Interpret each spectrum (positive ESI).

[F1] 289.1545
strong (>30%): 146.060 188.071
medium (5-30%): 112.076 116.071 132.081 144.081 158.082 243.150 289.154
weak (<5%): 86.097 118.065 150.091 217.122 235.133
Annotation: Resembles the [M+H]+ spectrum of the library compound (CC(O)CNC(Cc1c[nH]c2ccccc12)C(=O)O, m/z 263.1390); the precursor differs by +C2H2. Ion C16H21N2O3+, neutral C16H20N2O3. Reads as C2H2 more (two carbons and a double bond). Treat the relationship as a lead only. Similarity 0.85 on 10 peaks. RT 594 s.
Fragment ions: 112.076 C6H10NO+; 118.065 C8H8N+; 132.081 C9H10N+; 144.081 C10H10N+; 146.060 C9H8NO+; 158.082 C7H12NO3+; 188.071 C11H10NO2+; 243.150 C15H19N2O+ loss of CH2O2; 289.154 C16H21N2O3+ (precursor)

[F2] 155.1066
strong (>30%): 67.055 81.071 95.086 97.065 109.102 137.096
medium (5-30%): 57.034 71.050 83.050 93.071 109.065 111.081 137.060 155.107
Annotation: Ion formula C9H15O2+; adduct and structure open. RT 614 s.
Fragment ions: 57.034 C3H5O+ loss of C6H10O; 67.055 C5H7+ loss of C4H8O2; 71.050 C4H7O+ loss of C5H8O; 81.071 C6H9+ loss of C3H6O2; 83.050 C5H7O+ loss of C4H8O; 93.071 C7H9+ loss of C2H6O2; 95.086 C7H11+ loss of C2H4O2; 97.065 C6H9O+ loss of C3H6O; 109.065 C7H9O+ loss of C2H6O; 109.102 C8H13+ loss of CH2O2; 111.081 C7H11O+ loss of C2H4O; 137.096 C9H13O+ loss of H2O; 155.107 C9H15O2+ (precursor)

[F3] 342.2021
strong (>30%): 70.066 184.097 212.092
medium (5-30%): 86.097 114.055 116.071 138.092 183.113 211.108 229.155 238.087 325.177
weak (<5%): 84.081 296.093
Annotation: Likely formula C16H27N3O5 ([M+H]+, ion C16H28N3O5+). Likely class: Carboxylic acids and derivatives. RT 594 s.
Fragment ions: 70.066 C4H8N+; 84.081 C5H10N+; 86.097 C5H12N+; 114.055 C5H8NO2+; 116.071 C5H10NO2+; 138.092 C8H12NO+; 183.113 C9H15N2O2+; 184.097 C9H14NO3+; 211.108 C10H15N2O3+; 212.092 C10H14NO4+; 229.155 C11H21N2O3+; 325.177 C16H25N2O5+ loss of NH3

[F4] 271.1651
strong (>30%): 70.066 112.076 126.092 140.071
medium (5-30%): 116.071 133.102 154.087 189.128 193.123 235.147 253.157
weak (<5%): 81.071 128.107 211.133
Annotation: Likely formula C13H22N2O4 ([M+H]+, ion C13H23N2O4+). Likely class: Carboxylic acids and derivatives. RT 615 s.
Fragment ions: 70.066 C4H8N+; 81.071 C6H9+; 112.076 C6H10NO+; 116.071 C5H10NO2+; 126.092 C7H12NO+; 128.107 C7H14NO+; 133.102 C10H13+; 140.071 C7H10NO2+; 154.087 C8H12NO2+; 193.123 C12H17O2+ loss of CH6N2O2; 211.133 C12H19O3+ loss of CH4N2O; 253.157 C13H21N2O3+ loss of H2O

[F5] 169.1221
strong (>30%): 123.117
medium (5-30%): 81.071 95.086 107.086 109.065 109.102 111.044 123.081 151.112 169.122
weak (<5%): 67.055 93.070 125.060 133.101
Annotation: Likely formula C10H16O2 ([M+H]+, ion C10H17O2+). RT 592 s.
Fragment ions: 67.055 C5H7+; 81.071 C6H9+ loss of C4H8O2; 95.086 C7H11+ loss of C3H6O2; 107.086 C8H11+ loss of C2H6O2; 109.065 C7H9O+ loss of C3H8O; 109.102 C8H13+ loss of C2H4O2; 111.044 C6H7O2+ loss of C4H10; 123.081 C8H11O+ loss of C2H6O; 123.117 C9H15+ loss of CH2O2; 151.112 C10H15O+ loss of H2O; 169.122 C10H17O2+ (precursor)
Chance of each structure for C10H16O2 [M+H]+: Chrysanthemic acid, CC(C)=CC1C(C(=O)O)C1(C)C, p=0.10; CC1COC(=O)C2C(C)CCC12, p=0.07; not listed, p=0.83

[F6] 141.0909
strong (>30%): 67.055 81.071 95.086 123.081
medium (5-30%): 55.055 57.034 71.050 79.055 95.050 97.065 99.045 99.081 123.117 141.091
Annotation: Likely formula C8H12O2 ([M+H]+, ion C8H13O2+). RT 601 s.
Fragment ions: 55.055 C4H7+ loss of C4H6O2; 57.034 C3H5O+ loss of C5H8O; 67.055 C5H7+ loss of C3H6O2; 71.050 C4H7O+ loss of C4H6O; 79.055 C6H7+ loss of C2H6O2; 81.071 C6H9+ loss of C2H4O2; 95.050 C6H7O+ loss of C2H6O; 95.086 C7H11+ loss of CH2O2; 97.065 C6H9O+ loss of C2H4O; 99.045 C5H7O2+ loss of C3H6; 99.081 C6H11O+ loss of C2H2O; 123.081 C8H11O+ loss of H2O; 141.091 C8H13O2+ (precursor)

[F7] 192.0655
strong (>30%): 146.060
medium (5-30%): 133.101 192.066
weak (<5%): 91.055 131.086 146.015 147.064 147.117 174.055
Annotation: Likely formula C10H9NO3 ([M+H]+, ion C10H10NO3+). RT 600 s.
Fragment ions: 146.060 C9H8NO+ loss of CH2O2; 192.066 C10H10NO3+ (precursor)
Chance of each structure for C10H9NO3 [M+H]+: 5-hydroxyindole-3-acetic acid, O=C(O)Cc1c[nH]c2ccc(O)cc12, p=0.43; (2-oxo-2,3-dihydro-1H-indol-3-yl)acetic acid, O=C(O)CC1C(O)=Nc2ccccc21, p=0.12; not listed, p=0.45

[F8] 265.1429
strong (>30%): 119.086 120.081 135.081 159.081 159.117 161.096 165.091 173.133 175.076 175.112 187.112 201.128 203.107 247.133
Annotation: The ion is best explained as C15H21O4+. RT 611 s.
Fragment ions: 119.086 C9H11+; 135.081 C9H11O+; 159.081 C11H11O+; 159.117 C12H15+; 161.096 C11H13O+; 165.091 C10H13O2+; 173.133 C13H17+ loss of C2H4O4; 175.076 C11H11O2+ loss of C4H10O2; 175.112 C12H15O+ loss of C3H6O3; 187.112 C13H15O+ loss of C2H6O3; 201.128 C14H17O+ loss of CH2O2 + H2O; 203.107 C13H15O2+ loss of C2H6O2; 247.133 C15H19O3+ loss of H2O

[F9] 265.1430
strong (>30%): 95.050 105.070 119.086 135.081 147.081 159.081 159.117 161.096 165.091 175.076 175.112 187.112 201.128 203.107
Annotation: Ion formula C15H21O4+; adduct and structure open. RT 595 s.
Fragment ions: 95.050 C6H7O+; 105.070 C8H9+; 119.086 C9H11+; 135.081 C9H11O+; 147.081 C10H11O+; 159.081 C11H11O+; 159.117 C12H15+; 161.096 C11H13O+; 165.091 C10H13O2+; 175.076 C11H11O2+ loss of C4H10O2; 175.112 C12H15O+ loss of C3H6O3; 187.112 C13H15O+ loss of C2H6O3; 201.128 C14H17O+ loss of CH2O2 + H2O; 203.107 C13H15O2+ loss of C2H6O2

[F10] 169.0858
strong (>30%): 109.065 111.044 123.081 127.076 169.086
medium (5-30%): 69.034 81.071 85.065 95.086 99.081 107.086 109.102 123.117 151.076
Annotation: Ion formula C9H13O3+; adduct and structure open. RT 607 s.
Fragment ions: 69.034 C4H5O+; 81.071 C6H9+ loss of C3H4O3; 85.065 C5H9O+ loss of C4H4O2; 95.086 C7H11+ loss of C2H2O3; 99.081 C6H11O+ loss of C3H2O2; 107.086 C8H11+ loss of CH2O3; 109.065 C7H9O+ loss of C2H4O2; 111.044 C6H7O2+ loss of C3H6O; 123.081 C8H11O+ loss of CH2O2; 127.076 C7H11O2+ loss of C2H2O; 151.076 C9H11O2+ loss of H2O; 169.086 C9H13O3+ (precursor)
Chance of each structure for C9H12O3 [M+H]+: 3-methyl-2-(3-oxobutyl)-2H-furan-5-one, CC(=O)CCC1OC(=O)C=C1C, p=0.18; Epoxyoxophorone, CC1(C)CC(=O)C2OC2(C)C1=O, p=0.04; 2-(3-oxobutyl)cyclopentane-1,3-dione, CC(=O)CCC1C(=O)CCC1=O, p=0.03; CC(=O)CCC1=C(C)COC1=O (in silico), p=0.03; not listed, p=0.72

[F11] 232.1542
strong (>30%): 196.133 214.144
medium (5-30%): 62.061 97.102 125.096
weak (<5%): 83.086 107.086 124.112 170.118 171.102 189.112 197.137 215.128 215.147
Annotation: Ion formula C11H22NO4+; adduct and structure open. Likely class: Hydroxy acids and derivatives. RT 595 s.
Fragment ions: 62.061 C2H8NO+; 97.102 C7H13+; 125.096 C8H13O+; 196.133 C11H18NO2+ loss of 2 H2O; 214.144 C11H20NO3+ loss of H2O; 215.128 C11H19O4+ loss of NH3

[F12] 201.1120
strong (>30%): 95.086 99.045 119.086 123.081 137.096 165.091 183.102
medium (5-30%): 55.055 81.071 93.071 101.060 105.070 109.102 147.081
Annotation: Ion formula C10H17O4+; adduct and structure open. RT 595 s.
Fragment ions: 55.055 C4H7+; 81.071 C6H9+; 93.071 C7H9+; 95.086 C7H11+; 99.045 C5H7O2+; 101.060 C5H9O2+; 105.070 C8H9+ loss of C2H8O4; 109.102 C8H13+ loss of C2H4O4; 119.086 C9H11+ loss of CH6O4; 123.081 C8H11O+ loss of C2H6O3; 137.096 C9H13O+ loss of CH2O2 + H2O; 147.081 C10H11O+ loss of 3 H2O; 165.091 C10H13O2+ loss of 2 H2O; 183.102 C10H15O3+ loss of H2O

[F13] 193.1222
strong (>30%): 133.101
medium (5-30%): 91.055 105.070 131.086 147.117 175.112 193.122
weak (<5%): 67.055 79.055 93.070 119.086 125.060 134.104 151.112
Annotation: Ion formula C12H17O2+; adduct and structure open. RT 593 s.
Fragment ions: 91.055 C7H7+; 105.070 C8H9+ loss of C4H8O2; 131.086 C10H11+ loss of C2H6O2; 133.101 C10H13+ loss of C2H4O2; 147.117 C11H15+ loss of CH2O2; 175.112 C12H15O+ loss of H2O; 193.122 C12H17O2+ (precursor)

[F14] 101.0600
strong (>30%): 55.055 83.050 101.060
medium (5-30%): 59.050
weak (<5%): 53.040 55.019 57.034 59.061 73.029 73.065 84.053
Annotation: Ion formula C5H9O2+; adduct and structure open. Likely class: Lactones. RT 595 s.
Fragment ions: 55.055 C4H7+ loss of CH2O2; 59.050 C3H7O+ loss of C2H2O; 83.050 C5H7O+ loss of H2O; 101.060 C5H9O2+ (precursor)

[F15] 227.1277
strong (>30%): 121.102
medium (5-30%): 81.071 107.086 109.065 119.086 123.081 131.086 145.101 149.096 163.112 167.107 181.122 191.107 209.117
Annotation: Ion formula C12H19O4+; adduct and structure open. RT 603 s.
Fragment ions: 81.071 C6H9+; 107.086 C8H11+; 109.065 C7H9O+; 119.086 C9H11+; 121.102 C9H13+; 123.081 C8H11O+; 131.086 C10H11+ loss of C2H8O4; 145.101 C11H13+ loss of CH6O4; 149.096 C10H13O+ loss of C2H6O3; 163.112 C11H15O+ loss of CH2O2 + H2O; 167.107 C10H15O2+ loss of C2H4O2; 181.122 C11H17O2+ loss of CH2O2; 191.107 C12H15O2+ loss of 2 H2O; 209.117 C12H17O3+ loss of H2O

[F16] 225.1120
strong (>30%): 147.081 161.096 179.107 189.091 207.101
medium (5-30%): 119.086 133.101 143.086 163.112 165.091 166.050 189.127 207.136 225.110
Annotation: Likely formula C12H16O4 ([M+H]+, ion C12H17O4+). RT 609 s.
Fragment ions: 119.086 C9H11+; 133.101 C10H13+ loss of C2H4O4; 143.086 C11H11+ loss of CH6O4; 147.081 C10H11O+ loss of C2H6O3; 161.096 C11H13O+ loss of CH2O2 + H2O; 163.112 C11H15O+ loss of CH2O3; 165.091 C10H13O2+ loss of C2H4O2; 179.107 C11H15O2+ loss of CH2O2; 189.091 C12H13O2+ loss of 2 H2O; 207.101 C12H15O3+ loss of H2O

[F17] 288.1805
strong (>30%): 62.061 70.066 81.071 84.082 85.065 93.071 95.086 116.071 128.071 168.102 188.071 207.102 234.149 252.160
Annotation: Likely formula C14H25NO5 ([M+H]+, ion C14H26NO5+). RT 600 s.
Fragment ions: 62.061 C2H8NO+; 70.066 C4H8N+; 81.071 C6H9+; 84.082 C5H10N+; 85.065 C5H9O+; 93.071 C7H9+; 95.086 C7H11+; 116.071 C5H10NO2+; 128.071 C6H10NO2+; 168.102 C9H14NO2+; 207.102 C12H15O3+ loss of C2H11NO2; 234.149 C14H20NO2+ loss of 3 H2O; 252.160 C14H22NO3+ loss of 2 H2O

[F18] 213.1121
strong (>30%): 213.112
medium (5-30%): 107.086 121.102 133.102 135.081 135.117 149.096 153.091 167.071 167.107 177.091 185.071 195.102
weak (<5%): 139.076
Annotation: Formula only (level 4): ion C11H17O4+; adduct uncertain. RT 598 s.
Fragment ions: 107.086 C8H11+; 121.102 C9H13+ loss of C2H4O4; 133.102 C10H13+ loss of CH4O4; 135.081 C9H11O+ loss of C2H6O3; 135.117 C10H15+ loss of CH2O4; 139.076 C8H11O2+ loss of C3H6O2; 149.096 C10H13O+ loss of CH2O2 + H2O; 153.091 C9H13O2+ loss of C2H4O2; 167.071 C9H11O3+ loss of C2H6O; 167.107 C10H15O2+ loss of CH2O2; 177.091 C11H13O2+ loss of 2 H2O; 195.102 C11H15O3+ loss of H2O; 213.112 C11H17O4+ (precursor)

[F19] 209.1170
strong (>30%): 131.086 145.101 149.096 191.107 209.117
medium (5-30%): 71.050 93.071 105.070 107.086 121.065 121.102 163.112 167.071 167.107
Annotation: Ion formula C12H17O3+; adduct and structure open. RT 597 s.
Fragment ions: 71.050 C4H7O+; 93.071 C7H9+; 105.070 C8H9+; 107.086 C8H11+; 121.065 C8H9O+ loss of C4H8O2; 121.102 C9H13+ loss of C3H4O3; 131.086 C10H11+ loss of C2H6O3; 145.101 C11H13+ loss of CH2O2 + H2O; 149.096 C10H13O+ loss of C2H4O2; 163.112 C11H15O+ loss of CH2O2; 167.071 C9H11O3+ loss of C3H6; 167.107 C10H15O2+ loss of C2H2O; 191.107 C12H15O2+ loss of H2O; 209.117 C12H17O3+ (precursor)

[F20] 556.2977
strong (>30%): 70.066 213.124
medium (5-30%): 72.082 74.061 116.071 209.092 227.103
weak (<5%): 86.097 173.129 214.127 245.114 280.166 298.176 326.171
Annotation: Ion formula C25H42N5O9+; adduct and structure open. Likely class: Polypeptides. RT 590 s.
Fragment ions: 70.066 C4H8N+; 72.082 C4H10N+; 74.061 C3H8NO+; 116.071 C5H10NO2+; 209.092 C10H13N2O3+; 213.124 C10H17N2O3+; 227.103 C10H15N2O4+

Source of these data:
Source: Mus musculus
Acquired on: Q-Exactive
Study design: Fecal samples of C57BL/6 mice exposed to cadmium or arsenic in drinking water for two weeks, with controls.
Method: nanoLC Q-Exactive positive DDA
Material: feces
Time: 2 weeks exposure
Strain: C57BL/6
Medium: drinking water
Data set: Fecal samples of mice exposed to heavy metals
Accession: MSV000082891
